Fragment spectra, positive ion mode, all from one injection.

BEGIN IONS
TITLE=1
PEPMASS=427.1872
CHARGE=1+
120.081 11
131.049 2
144.066 4
166.086 3
216.102 100 C13H14NO2+
217.106 6
234.113 4
244.097 26 C14H14NO3+
245.101 2
262.108 57 C14H16NO4+
263.111 5
END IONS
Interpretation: C23H27N2O6+; most likely C23H26N2O6 as [M+H]+. No structure assigned. (p = 0.99). RT = 4.5 min.
Chance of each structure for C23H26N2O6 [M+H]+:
- O=C(CCCC(=O)NC(Cc1ccccc1)C(=O)O)NC(Cc1ccccc1)C(=O)O (in silico) 12%
- something else 88%

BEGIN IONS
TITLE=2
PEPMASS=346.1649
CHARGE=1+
103.039 18 C4H7O3+
168.081 4 C12H10N+
198.128 4
210.128 6 C15H16N+
222.128 5 C16H16N+
240.139 21 C16H18NO+
244.133 29 C15H18NO2+
256.133 100 C16H18NO2+
257.137 8
264.138 3
268.133 92 C17H18NO2+
269.137 9
282.149 38 C18H20NO2+
283.153 4
284.128 9 C17H18NO3+
286.144 69 C17H20NO3+
287.148 7
298.144 6 C18H20NO3+
300.160 25 C18H22NO3+
310.144 18 C19H20NO3+
328.155 12 C19H22NO4+
346.165 40 precursor
END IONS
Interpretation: C19H24NO5+; most likely C19H23NO5 as [M+H]+. No structure assigned. (p = 0.89). RT = 4.5 min

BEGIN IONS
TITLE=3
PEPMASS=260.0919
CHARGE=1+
103.054 5 C8H7+
112.039 3
113.023 4
119.073 5
120.081 12
131.049 8 C9H7O+
143.086 3
149.060 3
168.029 9 C7H6NO4+
168.081 4
170.097 5 C12H12N+
172.076 3
172.952 4
186.092 27 C12H12NO+
187.095 3
196.076 24 C13H10NO+
198.091 8 C13H12NO+
214.086 100 C13H12NO2+
215.090 7
232.097 12 C13H14NO3+
242.081 3
260.092 23 precursor
END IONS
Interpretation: Ion formula C14H14NO4+; adduct and structure open. (p = 1.00). RT = 4.3 min

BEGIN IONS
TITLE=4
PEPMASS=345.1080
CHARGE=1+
130.065 100 C9H8N+
131.069 6
144.081 3
146.060 19 C9H8NO+
182.097 4
188.071 77 C11H10NO2+
189.074 6
210.092 4 C14H12NO+
212.071 8 C13H10NO2+
213.066 5 C12H9N2O2+
215.082 3
225.103 3
226.086 6 C14H12NO2+
228.102 26 C14H14NO2+
229.097 4 C13H13N2O2+
237.102 4
254.081 4
272.092 31 C15H14NO4+
273.095 4
299.103 14 C16H15N2O4+
328.082 9 C17H14NO6+
345.109 4 precursor
END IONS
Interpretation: C17H17N2O6+; most likely C17H16N2O6 as [M+H]+. No structure assigned. (p = 0.99). RT = 4.3 min

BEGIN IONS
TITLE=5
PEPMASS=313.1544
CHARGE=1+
101.060 1 C5H9O2+
111.080 1 C7H11O+
121.101 2 C9H13+
123.080 3 C8H11O+
137.096 1 C9H13O+
139.075 1 C8H11O2+
141.091 1 C8H13O2+
149.097 1 C10H13O+
159.116 1 C12H15+
165.091 1 C10H13O2+
169.086 1 C9H13O3+
181.084 1
185.107 1 C12H13N2+
200.165 1
203.082 11 C11H11N2O2+
229.928 1
248.900 1
257.092 6 C14H13N2O3+
258.096 1
267.149 3 C17H19N2O+
271.144 5 C16H19N2O2+
313.155 100 precursor
END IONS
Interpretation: C18H21N2O3+; most likely C18H20N2O3 as [M+H]+. No structure assigned. (p = 0.82). RT = 4.5 min

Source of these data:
Species: Streptomyces sp. OV198
MS platform: Q Exactive
Sample metadata: medium: R2A; extract: methanol-water (1:1); material: culture supernatant; strain: Streptomyces sp. OV198; method: C18 reverse phase, positive mode, Q Exactive
Study: Populus trees 153 microbial isolates
Tags: Populus tree, Plant-microbiome
Accession: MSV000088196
